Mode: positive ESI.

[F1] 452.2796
83.0863: 2
95.0863: 2
97.1016: 2
98.9849: 3
121.1021: 3
135.1179: 3
155.0112: 4 (C3H8O5P+)
173.0223: 2
237.2234: 4
280.2652: 17 (C18H34NO+)
281.2686: 3
311.2601: 100 (C19H35O3+)
312.2633: 21
313.2669: 2
-> LPE 16:1, C21H42NO7P, [M+H]+; lysophosphatidylethanolamine by its class-specific fragments. It comes off at 6.2 min.

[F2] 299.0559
91.0546: 4
123.0086: 5
145.0278: 7
147.0449: 5 (C9H7O2+)
153.0188: 4 (C7H5O4+)
181.0141: 35 (C8H5O5+)
243.0656: 7 (C14H11O4+ loss of C2O2)
269.0454: 5 (C15H9O5+ loss of CH2O)
271.0605: 8 (C15H11O5+ loss of CO)
281.0457: 6 (C16H9O5+ loss of H2O)
282.0537: 19 (C16H10O5+•)
283.0557: 4
297.0756: 8
299.0561: 100 (precursor)
-> Ion C16H11O6+, likely [M+H]+ of C16H10O6; structure open. It comes off at 5.3 min.
Chance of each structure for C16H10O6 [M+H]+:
Irisone B, O=c1c(-c2ccccc2O)coc2cc3c(c(O)c12)OCO3, p=0.36
not listed, p=0.64

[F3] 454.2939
155.0102: 6 (C3H8O5P+)
173.0240: 3
239.2382: 3
282.2797: 16 (C18H36NO+)
283.2837: 3
313.2753: 100 (C19H37O3+)
314.2780: 23
315.2823: 3
-> Fragments are those of a lysophosphatidylethanolamine. Mass fits LPE 16:0, C21H44NO7P, as [M+H]+. It comes off at 6.6 min.

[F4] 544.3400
86.0971: 6 (C5H12N+)
104.1078: 41 (C5H14NO+)
105.1107: 2
146.9826: 18 (C2H5NaO4P+)
184.0737: 3
339.2913: 15 (C21H39O3+)
340.2958: 4
441.2397: 2
475.2164: 3
485.2661: 100 (C23H43NaO7P+ loss of C3H9N)
486.2700: 26
487.2731: 4
504.3486: 4 (C26H51NO6P+ loss of HNaO)
544.3400: 18 (precursor)
-> Ion C26H52NNaO7P+, likely [M+Na]+ of C26H52NO7P; structure open. It comes off at 6.8 min.

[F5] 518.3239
86.0967: 4
104.1078: 17 (C5H14NO+)
125.0005: 4
146.9830: 13 (C2H5NaO4P+)
184.0743: 100
185.0770: 4
313.2756: 12 (C19H37O3+)
314.2782: 3
459.2502: 57 (C21H41NaO7P+ loss of C3H9N)
460.2552: 15
461.2592: 2
518.3273: 8 (precursor)
-> Ion formula C24H50NNaO7P+; adduct and structure open. It comes off at 6.6 min.

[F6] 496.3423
86.0971: 5 (C5H12N+)
104.1076: 23 (C5H14NO+)
125.0006: 7 (C2H6O4P+)
184.0744: 100 (C5H15NO4P+)
185.0776: 7
258.1115: 3
313.2756: 5 (C19H37O3+)
478.3315: 4 (C24H49NO6P+ loss of H2O)
496.3421: 21 (precursor)
-> LPC 16:0, C24H50NO7P, [M+H]+; lysophosphatidylcholine by its class-specific fragments. It comes off at 6.6 min.

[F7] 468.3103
81.0696: 2
86.0967: 4 (C5H12N+)
104.1073: 22 (C5H14NO+)
125.0006: 11 (C2H6O4P+)
136.0446: 8
184.0740: 100 (C5H15NO4P+)
185.0759: 4
258.1093: 4
285.2454: 4
447.1721: 2
450.2952: 3
468.3133: 15 (precursor)
-> Fragments are those of a lysophosphatidylcholine. Mass fits LPC 14:0, C22H46NO7P, as [M+H]+. Branching and the place of the chain on the backbone are not determined. It comes off at 6.0 min.

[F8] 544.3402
86.0974: 4 (C5H12N+)
104.1078: 39 (C5H14NO+)
105.1111: 3
146.9830: 16 (C2H5NaO4P+)
184.0743: 3
339.2916: 14 (C21H39O3+)
340.2946: 4
475.2147: 3
485.2669: 100 (C23H43NaO7P+ loss of C3H9N)
486.2701: 26
487.2717: 5
504.3482: 4 (C26H51NO6P+ loss of HNaO)
541.3328: 2
544.3408: 21
-> Ion C26H52NNaO7P+, likely [M+Na]+ of C26H52NO7P; structure open. It comes off at 6.8 min.

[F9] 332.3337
81.0683: 3
84.0822: 3
91.0550: 62 (C7H7+)
92.0584: 4
136.1146: 2
240.2704: 100 (C16H34N+ loss of C7H8)
241.2732: 13
242.2775: 2
282.3163: 3
294.3183: 4
312.3272: 6
332.3335: 92 (precursor)
-> [M]+ of C23H42N: Benzyl-dimethyl-tetradecylammonium, CCCCCCCCCCCCCC[N+](C)(C)Cc1ccccc1, or an isomer much like it. It comes off at 7.2 min.
Chance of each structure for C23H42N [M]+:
Benzyl-dimethyl-tetradecylammonium, CCCCCCCCCCCCCC[N+](C)(C)Cc1ccccc1, p=0.96
not listed, p=0.04

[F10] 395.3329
69.0708: 40 (C5H9+)
81.0712: 50
83.0867: 46 (C6H11+)
109.1016: 41 (C8H13+)
121.1011: 35 (C9H13+)
123.1177: 33 (C9H15+)
145.1023: 35 (C11H13+)
157.1020: 59 (C12H13+)
159.1177: 46 (C12H15+)
197.1344: 41
199.1499: 41
211.1493: 100 (C16H19+)
251.1817: 71
253.1967: 39 (C19H25+)
-> Ion formula C28H43O+; adduct and structure open. It comes off at 6.7 min.
Chance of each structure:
Cerevisterol, CC(C)C(C)C=CC(C)C1CCC2C3=CC(O)C4(O)CC(O)CCC4(C)C3CCC21C as [M+H-2H2O]+, p=0.16
ergosta-5,7,22,24(28)-tetraen-3beta-ol, C=C(C=CC(C)C1CCC2C3=CC=C4CC(O)CCC4(C)C3CCC21C)C(C)C as [M+H]+, p=0.14
2beta,3beta,12alpha-trihydroxyergosta-7,22-diene, CC(C)C(C)C=CC(C)C1CCC2C3=CCC4CC(O)C(O)CC4(C)C3CC(O)C21C as [M+H-2H2O]+, p=0.06
not listed, p=0.64

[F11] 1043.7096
184.0745: 100 (C5H15NO4P+)
185.0778: 6
339.2923: 3
504.3466: 2
522.3582: 71
523.3608: 19
524.3633: 3
1043.7085: 9 (precursor)
-> Ion formula C52H105N2O14P2+; adduct and structure open. It comes off at 6.7 min.

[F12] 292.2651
83.0858: 7 (C6H11+)
105.0706: 12 (C8H9+)
107.0852: 9 (C8H11+)
131.0855: 10 (C10H11+)
133.1022: 24 (C10H13+)
135.1165: 9 (C10H15+)
145.1014: 10 (C11H13+)
148.1126: 8 (C10H14N+)
149.1266: 10
150.1275: 17 (C10H16N+)
161.1329: 8 (C12H17+)
187.1478: 11
274.2539: 10 (C19H32N+ loss of H2O)
292.2638: 100 (precursor)
-> Ion C19H34NO+, likely [M+H]+ of C19H33NO; structure open. It comes off at 5.8 min.

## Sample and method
Source given for the study: food metagenome
Mass spectrometer: maXis
Preparation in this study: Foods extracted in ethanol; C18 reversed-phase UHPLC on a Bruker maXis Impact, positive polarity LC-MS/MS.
Run details: method: C18 RP-UHPLC, positive mode, maXis Impact; extract: ethanol; material: food; dose: 1x dilution
Title: FOOD Project - Plate 1
MassIVE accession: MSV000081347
